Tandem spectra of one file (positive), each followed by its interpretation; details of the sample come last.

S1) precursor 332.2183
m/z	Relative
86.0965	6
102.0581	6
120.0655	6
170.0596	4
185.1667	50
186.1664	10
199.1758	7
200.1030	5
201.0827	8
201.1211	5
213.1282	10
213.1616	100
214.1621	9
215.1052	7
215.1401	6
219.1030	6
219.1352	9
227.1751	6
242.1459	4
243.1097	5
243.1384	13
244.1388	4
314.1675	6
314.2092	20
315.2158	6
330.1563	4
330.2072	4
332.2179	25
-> Likely formula C15H29N3O5 ([M+H]+, ion C15H30N3O5+). Retention time: 0.9 min.
Structure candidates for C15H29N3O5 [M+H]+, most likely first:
Ile-Val-Thr, CCC(C)C(N)C(=O)NC(C(=O)NC(C(=O)O)C(C)O)C(C)C 0.06
Leu-Val-Thr, CC(C)CC(N)C(=O)NC(C(=O)NC(C(=O)O)C(C)O)C(C)C 0.06
other 0.88
Peaks:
86.0965 C5H12N+
120.0655 C4H10NO3+
185.1667 C10H21N2O+
200.1030 C8H14N3O3+
201.1211 C9H17N2O3+
213.1616 C11H21N2O2+
215.1401 C10H19N2O3+
227.1751 C12H23N2O2+
314.2092 C15H28N3O4+ (loss of H2O)
332.2179 C15H30N3O5+ precursor

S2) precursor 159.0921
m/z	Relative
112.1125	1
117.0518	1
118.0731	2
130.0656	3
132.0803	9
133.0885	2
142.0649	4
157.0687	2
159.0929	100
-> Likely formula C10H10N2 ([M+H]+, ion C10H11N2+). Retention time: 1.1 min.
Structure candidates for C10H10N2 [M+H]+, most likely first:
1,2,3,4-tetrahydropyrrolo[2,3-b]indole, c1ccc2c3c([nH]c2c1)NCC3 0.38
1,5-Naphthalenediamine, Nc1cccc2c(N)cccc12 0.09
2-(1H-indol-3-yl)ethanimine, N=CCc1c[nH]c2ccccc12 0.04
other 0.49
Peaks:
130.0656 C9H8N+ (loss of CH3N)
132.0803 C9H10N+ (loss of HCN)
142.0649 C10H8N+ (loss of NH3)
159.0929 C10H11N2+ precursor

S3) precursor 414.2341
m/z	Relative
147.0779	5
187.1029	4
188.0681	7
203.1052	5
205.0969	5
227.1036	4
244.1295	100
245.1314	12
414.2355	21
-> Likely formula C18H31N5O6 ([M+H]+, ion C18H32N5O6+). Class: Polypeptides. Retention time: 1.2 min.
Structure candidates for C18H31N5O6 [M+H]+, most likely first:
CC(N)C(=O)NC(C(=O)N1CCCC1C(=O)NC(CCC(N)=O)C(=O)O)C(C)C (in silico) 0.06
CCC(C)C(NC(=O)CN)C(=O)N1CCCC1C(=O)NC(CCC(N)=O)C(=O)O (in silico) 0.06
CC(C)CC(NC(=O)CN)C(=O)N1CCCC1C(=O)NC(CCC(N)=O)C(=O)O (in silico) 0.04
other 0.84
Peaks:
147.0779 C5H11N2O3+
203.1052 C13H15O2+
205.0969 C11H13N2O2+
244.1295 C10H18N3O4+
414.2355 C18H32N5O6+ precursor

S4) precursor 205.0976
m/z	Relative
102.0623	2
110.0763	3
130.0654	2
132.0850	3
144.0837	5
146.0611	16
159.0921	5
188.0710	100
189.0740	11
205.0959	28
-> Tryptophan, C11H12N2O2, [M+H]+, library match (level 2). SMILES NC(Cc1c[nH]c2ccccc12)C(=O)O The isomer O=C(O)CNCc1c[nH]c2ccccc12 fits about as well. Class: Organoheterocyclic compounds / Indoles and derivatives. Retention time: 1.5 min.
Peaks:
146.0611 C9H8NO+ (loss of C2H5NO)
159.0921 C10H11N2+ (loss of CH2O2)
188.0710 C11H10NO2+ (loss of NH3)
205.0959 C11H13N2O2+ precursor

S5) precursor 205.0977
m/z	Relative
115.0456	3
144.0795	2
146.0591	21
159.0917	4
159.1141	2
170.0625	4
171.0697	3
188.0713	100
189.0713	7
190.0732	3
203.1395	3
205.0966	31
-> C11H12N2O2, seen as [M+H]+. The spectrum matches Tryptophan, NC(Cc1c[nH]c2ccccc12)C(=O)O (MSI level 2). The isomer O=C(O)CNCc1c[nH]c2ccccc12 fits about as well. Retention time: 1.5 min.
Peaks:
144.0795 C10H10N+ (loss of CH3NO2)
146.0591 C9H8NO+ (loss of C2H5NO)
159.0917 C10H11N2+ (loss of CH2O2)
188.0713 C11H10NO2+ (loss of NH3)
205.0966 C11H13N2O2+ precursor

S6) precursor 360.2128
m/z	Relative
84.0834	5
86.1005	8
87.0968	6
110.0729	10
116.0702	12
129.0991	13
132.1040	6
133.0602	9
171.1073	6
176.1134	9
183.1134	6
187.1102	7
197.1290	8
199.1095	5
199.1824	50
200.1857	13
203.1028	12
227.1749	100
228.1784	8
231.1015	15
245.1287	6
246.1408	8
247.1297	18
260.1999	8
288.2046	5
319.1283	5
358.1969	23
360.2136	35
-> Likely formula C16H29N3O6 ([M+H]+, ion C16H30N3O6+). Retention time: 1.5 min.
Structure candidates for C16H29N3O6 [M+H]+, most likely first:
Leu-Leu-Asp, CC(C)CC(N)C(=O)NC(CC(C)C)C(=O)NC(CC(=O)O)C(=O)O 0.11
Ile-Ile-Asp, CCC(C)C(N)C(=O)NC(C(=O)NC(CC(=O)O)C(=O)O)C(C)CC 0.10
Leu-Ile-Asp, CCC(C)C(NC(=O)C(N)CC(C)C)C(=O)NC(CC(=O)O)C(=O)O 0.10
Ile-Leu-Asp, CCC(C)C(N)C(=O)NC(CC(C)C)C(=O)NC(CC(=O)O)C(=O)O 0.10
other 0.59
Peaks:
116.0702 C5H10NO2+
133.0602 C4H9N2O3+
183.1134 C9H15N2O2+
187.1102 C13H15O+
197.1290 C10H17N2O2+
199.1824 C11H23N2O+
203.1028 C8H15N2O4+
227.1749 C12H23N2O2+
231.1015 C14H15O3+
245.1287 C14H17N2O2+
360.2136 C16H30N3O6+ precursor

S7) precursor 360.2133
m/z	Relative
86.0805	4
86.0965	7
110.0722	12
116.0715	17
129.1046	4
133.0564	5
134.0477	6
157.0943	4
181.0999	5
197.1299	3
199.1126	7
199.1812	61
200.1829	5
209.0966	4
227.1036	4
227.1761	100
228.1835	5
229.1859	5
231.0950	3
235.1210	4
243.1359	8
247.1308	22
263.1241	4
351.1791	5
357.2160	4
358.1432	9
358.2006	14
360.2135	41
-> Likely formula C16H29N3O6 ([M+H]+, ion C16H30N3O6+). Retention time: 1.6 min.
Structure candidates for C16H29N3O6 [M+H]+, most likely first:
Leu-Leu-Asp, CC(C)CC(N)C(=O)NC(CC(C)C)C(=O)NC(CC(=O)O)C(=O)O 0.11
Ile-Ile-Asp, CCC(C)C(N)C(=O)NC(C(=O)NC(CC(=O)O)C(=O)O)C(C)CC 0.10
Leu-Ile-Asp, CCC(C)C(NC(=O)C(N)CC(C)C)C(=O)NC(CC(=O)O)C(=O)O 0.10
Ile-Leu-Asp, CCC(C)C(N)C(=O)NC(CC(C)C)C(=O)NC(CC(=O)O)C(=O)O 0.10
other 0.59
Peaks:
86.0965 C5H12N+
110.0722 C5H8N3+
116.0715 C5H10NO2+
181.0999 C14H13+
199.1126 C14H15O+
199.1812 C11H23N2O+
227.1036 C10H15N2O4+
227.1761 C12H23N2O2+
360.2135 C16H30N3O6+ precursor

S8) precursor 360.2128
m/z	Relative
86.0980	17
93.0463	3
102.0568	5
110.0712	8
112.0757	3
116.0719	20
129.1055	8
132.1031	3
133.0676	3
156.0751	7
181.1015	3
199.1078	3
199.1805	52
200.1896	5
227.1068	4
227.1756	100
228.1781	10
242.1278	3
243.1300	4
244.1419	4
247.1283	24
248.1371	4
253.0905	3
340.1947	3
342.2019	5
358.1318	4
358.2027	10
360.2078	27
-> Likely formula C16H29N3O6 ([M+H]+, ion C16H30N3O6+). Retention time: 1.6 min.
Structure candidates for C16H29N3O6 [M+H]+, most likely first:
Leu-Leu-Asp, CC(C)CC(N)C(=O)NC(CC(C)C)C(=O)NC(CC(=O)O)C(=O)O 0.11
Ile-Ile-Asp, CCC(C)C(N)C(=O)NC(C(=O)NC(CC(=O)O)C(=O)O)C(C)CC 0.10
Leu-Ile-Asp, CCC(C)C(NC(=O)C(N)CC(C)C)C(=O)NC(CC(=O)O)C(=O)O 0.10
Ile-Leu-Asp, CCC(C)C(N)C(=O)NC(CC(C)C)C(=O)NC(CC(=O)O)C(=O)O 0.10
other 0.59
Peaks:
86.0980 C5H12N+
110.0712 C5H8N3+
116.0719 C5H10NO2+
156.0751 C6H10N3O2+
199.1805 C11H23N2O+
227.1068 C15H15O2+
227.1756 C12H23N2O2+
247.1283 C10H19N2O5+
248.1371 C13H18N3O2+
342.2019 C16H28N3O5+ (loss of H2O)

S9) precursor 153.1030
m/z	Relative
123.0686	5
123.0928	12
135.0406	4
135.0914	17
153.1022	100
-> The ion is C8H13N2O+. Retention time: 1.8 min.
Peaks:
123.0928 C7H11N2+ (loss of CH2O)
135.0914 C8H11N2+ (loss of H2O)
153.1022 C8H13N2O+ precursor

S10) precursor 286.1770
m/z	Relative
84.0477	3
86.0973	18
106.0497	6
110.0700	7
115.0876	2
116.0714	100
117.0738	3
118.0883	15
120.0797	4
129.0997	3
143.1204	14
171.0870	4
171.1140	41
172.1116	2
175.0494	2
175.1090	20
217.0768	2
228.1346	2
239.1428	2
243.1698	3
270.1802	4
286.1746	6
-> Likely formula C13H23N3O4 ([M+H]+, ion C13H24N3O4+). Class: Carboxylic acids and derivatives. Retention time: 2.0 min.
Structure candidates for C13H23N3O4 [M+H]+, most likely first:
Gly-Leu-Pro, CC(C)CC(NC(=O)CN)C(=O)N1CCCC1C(=O)O 0.26
Gly-Ile-Pro, CCC(C)C(NC(=O)CN)C(=O)N1CCCC1C(=O)O 0.11
CC(C)CC(N)C(=O)NCC(=O)N1CCCC1C(=O)O 0.05
other 0.58
Peaks:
86.0973 C5H12N+
106.0497 C3H8NO3+
110.0700 C5H8N3+
116.0714 C5H10NO2+
171.1140 C8H15N2O2+
175.1090 C7H15N2O3+
286.1746 C13H24N3O4+ precursor

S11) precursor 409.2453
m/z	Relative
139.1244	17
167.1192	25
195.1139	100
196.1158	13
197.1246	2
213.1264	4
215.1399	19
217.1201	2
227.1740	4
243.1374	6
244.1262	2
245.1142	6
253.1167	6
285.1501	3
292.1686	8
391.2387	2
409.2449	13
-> Likely formula C20H32N4O5 ([M+H]+, ion C20H33N4O5+). Class: Carboxylic acids and derivatives. Retention time: 2.5 min.
Structure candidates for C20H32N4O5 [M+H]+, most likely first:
CC(C)C(NC(=O)C1CCCN1C(=O)C1CCCN1C(=O)C1CCCN1)C(=O)O (in silico) 0.07
CC(C)C(NC(=O)C1CCCN1C(=O)C1CCCN1)C(=O)N1CCCC1C(=O)O (in silico) 0.05
other 0.88
Peaks:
139.1244 C8H15N2+
167.1192 C9H15N2O+
195.1139 C10H15N2O2+
215.1399 C10H19N2O3+
227.1740 C12H23N2O2+
243.1374 C16H19O2+
253.1167 C12H17N2O4+
409.2449 C20H33N4O5+ precursor

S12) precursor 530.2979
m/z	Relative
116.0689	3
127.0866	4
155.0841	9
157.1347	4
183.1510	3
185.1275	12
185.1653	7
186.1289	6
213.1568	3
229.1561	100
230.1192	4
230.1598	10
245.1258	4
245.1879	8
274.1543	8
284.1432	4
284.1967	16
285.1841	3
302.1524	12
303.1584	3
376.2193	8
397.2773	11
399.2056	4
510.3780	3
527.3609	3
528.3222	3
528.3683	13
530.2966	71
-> Likely formula C27H39N5O6 ([M+H]+, ion C27H40N5O6+). Class: Polypeptides. Retention time: 3.3 min.
Structure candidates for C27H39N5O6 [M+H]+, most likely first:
CC(C)CC(NC(=O)C1CCCN1C(=O)C(Cc1ccccc1)NC(=O)C1CCCN1C(=O)CN)C(=O)O 0.16
CCC(C)C(NC(=O)C1CCCN1C(=O)C(Cc1ccccc1)NC(=O)C1CCCN1C(=O)CN)C(=O)O 0.13
other 0.71
Peaks:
155.0841 C12H11+
157.1347 C8H17N2O+
185.1275 C9H17N2O2+
185.1653 C10H21N2O+
230.1192 C14H16NO2+
274.1543 C15H20N3O2+
284.1432 C21H18N+
284.1967 C14H26N3O3+
302.1524 C16H20N3O3+
530.2966 C27H40N5O6+ precursor

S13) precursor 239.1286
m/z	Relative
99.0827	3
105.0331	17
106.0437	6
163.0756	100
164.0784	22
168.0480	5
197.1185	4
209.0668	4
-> Likely formula C13H18O4 ([M+H]+, ion C13H19O4+). Class: Benzene and substituted derivatives. Retention time: 4.0 min.
Structure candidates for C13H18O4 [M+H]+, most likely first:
1-(2-hydroxypropoxy)propan-2-yl benzoate, CC(O)COCC(C)OC(=O)c1ccccc1 0.30
3-(3-hydroxypropoxy)propyl benzoate, O=C(OCCCOCCCO)c1ccccc1 0.12
2-(2-hydroxypropoxy)propyl benzoate, CC(O)COC(C)COC(=O)c1ccccc1 0.06
1-(1-hydroxypropan-2-yloxy)propan-2-yl benzoate, CC(CO)OCC(C)OC(=O)c1ccccc1 0.06
2-(1-hydroxypropan-2-yloxy)propyl benzoate, CC(CO)OC(C)COC(=O)c1ccccc1 0.03
other 0.43
Peaks:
105.0331 C7H5O+
163.0756 C10H11O2+ (loss of C3H8O2)
197.1185 C11H17O3+ (loss of C2H2O)

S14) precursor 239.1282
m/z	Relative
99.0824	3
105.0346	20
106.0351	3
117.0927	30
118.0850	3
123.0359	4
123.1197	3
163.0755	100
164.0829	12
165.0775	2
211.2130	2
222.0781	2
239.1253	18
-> Likely formula C13H18O4 ([M+H]+, ion C13H19O4+). Class: Benzene and substituted derivatives. Retention time: 4.1 min.
Structure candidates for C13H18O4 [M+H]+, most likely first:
1-(2-hydroxypropoxy)propan-2-yl benzoate, CC(O)COCC(C)OC(=O)c1ccccc1 0.30
3-(3-hydroxypropoxy)propyl benzoate, O=C(OCCCOCCCO)c1ccccc1 0.12
2-(2-hydroxypropoxy)propyl benzoate, CC(O)COC(C)COC(=O)c1ccccc1 0.06
1-(1-hydroxypropan-2-yloxy)propan-2-yl benzoate, CC(CO)OCC(C)OC(=O)c1ccccc1 0.06
2-(1-hydroxypropan-2-yloxy)propyl benzoate, CC(CO)OC(C)COC(=O)c1ccccc1 0.03
other 0.43
Peaks:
105.0346 C7H5O+
117.0927 C6H13O2+
163.0755 C10H11O2+ (loss of C3H8O2)
239.1253 C13H19O4+ precursor

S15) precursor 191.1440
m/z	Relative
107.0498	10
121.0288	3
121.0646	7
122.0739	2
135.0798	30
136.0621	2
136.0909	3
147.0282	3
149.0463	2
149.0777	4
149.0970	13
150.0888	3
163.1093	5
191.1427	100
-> The ion is C13H19O+. Retention time: 5.0 min.
Peaks:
107.0498 C7H7O+ (loss of C6H12)
121.0646 C8H9O+ (loss of C5H10)
135.0798 C9H11O+ (loss of C4H8)
149.0970 C10H13O+ (loss of C3H6)
191.1427 C13H19O+ precursor

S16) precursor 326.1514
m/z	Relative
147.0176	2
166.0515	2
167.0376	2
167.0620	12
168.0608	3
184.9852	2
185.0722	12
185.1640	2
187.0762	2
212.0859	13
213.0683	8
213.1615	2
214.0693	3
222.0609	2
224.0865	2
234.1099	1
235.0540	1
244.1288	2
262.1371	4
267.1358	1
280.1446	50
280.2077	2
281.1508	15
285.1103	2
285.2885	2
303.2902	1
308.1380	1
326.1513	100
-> Likely formula C18H19N3O3 ([M+H]+, ion C18H20N3O3+). Retention time: 5.3 min.
Structure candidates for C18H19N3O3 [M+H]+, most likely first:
CC(C)CC(NC(=O)c1cc2c(cn1)[nH]c1ccccc12)C(=O)O 0.51
CCC(C)C(NC(=O)c1cc2c(cn1)[nH]c1ccccc12)C(=O)O 0.07
other 0.42
Peaks:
167.0620 C11H7N2+
185.0722 C11H9N2O+
213.0683 C17H9+
280.1446 C17H18N3O+ (loss of CH2O2)
326.1513 C18H20N3O3+ precursor

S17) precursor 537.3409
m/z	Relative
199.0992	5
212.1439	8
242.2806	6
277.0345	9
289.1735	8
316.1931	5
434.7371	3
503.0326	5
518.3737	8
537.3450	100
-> Not annotated. Retention time: 6.1 min.

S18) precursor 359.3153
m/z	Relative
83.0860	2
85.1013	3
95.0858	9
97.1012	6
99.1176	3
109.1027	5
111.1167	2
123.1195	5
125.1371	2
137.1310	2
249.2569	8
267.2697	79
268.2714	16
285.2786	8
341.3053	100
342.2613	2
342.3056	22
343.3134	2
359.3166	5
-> The ion is C21H43O4+. Retention time: 7.8 min.
Peaks:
95.0858 C7H11+
97.1012 C7H13+
109.1027 C8H13+
249.2569 C18H33+
267.2697 C18H35O+ (loss of C3H8O3)
285.2786 C18H37O2+ (loss of C3H6O2)
341.3053 C21H41O3+ (loss of H2O)
359.3166 C21H43O4+ precursor

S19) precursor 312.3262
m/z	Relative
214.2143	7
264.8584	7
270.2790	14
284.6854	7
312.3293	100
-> The ion is C20H42NO+. Retention time: 8.1 min.
Structure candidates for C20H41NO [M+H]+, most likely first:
N-propylheptadecanamide, CCCCCCCCCCCCCCCCC(=O)NCCC 0.14
N-propan-2-ylheptadecanamide, CCCCCCCCCCCCCCCCC(=O)NC(C)C 0.04
other 0.82
Peaks:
214.2143 C13H28NO+ (loss of C7H14)
270.2790 C17H36NO+ (loss of C3H6)
312.3293 C20H42NO+ precursor

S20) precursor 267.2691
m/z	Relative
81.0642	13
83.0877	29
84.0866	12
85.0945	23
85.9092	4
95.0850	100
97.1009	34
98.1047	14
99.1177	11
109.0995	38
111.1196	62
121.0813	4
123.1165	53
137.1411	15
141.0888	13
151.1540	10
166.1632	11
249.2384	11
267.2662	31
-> The ion is C18H35O+. Retention time: 8.2 min.
Peaks:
95.0850 C7H11+
97.1009 C7H13+
99.1177 C7H15+
109.0995 C8H13+
123.1165 C9H15+
267.2662 C18H35O+ precursor

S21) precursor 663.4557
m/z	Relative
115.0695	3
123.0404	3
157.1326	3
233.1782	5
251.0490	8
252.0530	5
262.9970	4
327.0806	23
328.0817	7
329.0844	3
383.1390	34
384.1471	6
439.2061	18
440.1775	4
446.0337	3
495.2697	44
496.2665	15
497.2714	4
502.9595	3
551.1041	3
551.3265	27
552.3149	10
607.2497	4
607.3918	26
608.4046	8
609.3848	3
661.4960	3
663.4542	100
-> [M+H]+ of C42H63O4P. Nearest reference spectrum Tris(2,4-di-tert-butylphenyl)phosphate, CC(C)(C)c1ccc(OP(=O)(Oc2ccc(C(C)(C)C)cc2C(C)(C)C)Oc2ccc(C(C)(C)C)cc2C(C)(C)C)c(C(C)(C)C)c1; the fit is partial, so an isomer is as likely. Compound class: Organic acids and derivatives > Organic phosphoric acids and derivatives. Retention time: 9.0 min.
Peaks:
383.1390 C22H24O4P+
439.2061 C26H32O4P+
495.2697 C30H40O4P+
551.3265 C34H48O4P+
607.3918 C38H56O4P+ (loss of C4H8)
663.4542 C42H64O4P+ precursor

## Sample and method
Species: Staphylococcus warneri
Acquired on: maXis
This injection: extract: methanol; medium: Tryptic Soy Broth; setting: healthy human skin isolate; material: bacterial culture supernatant extract
Project: Staphylococcus healthy skin isolates
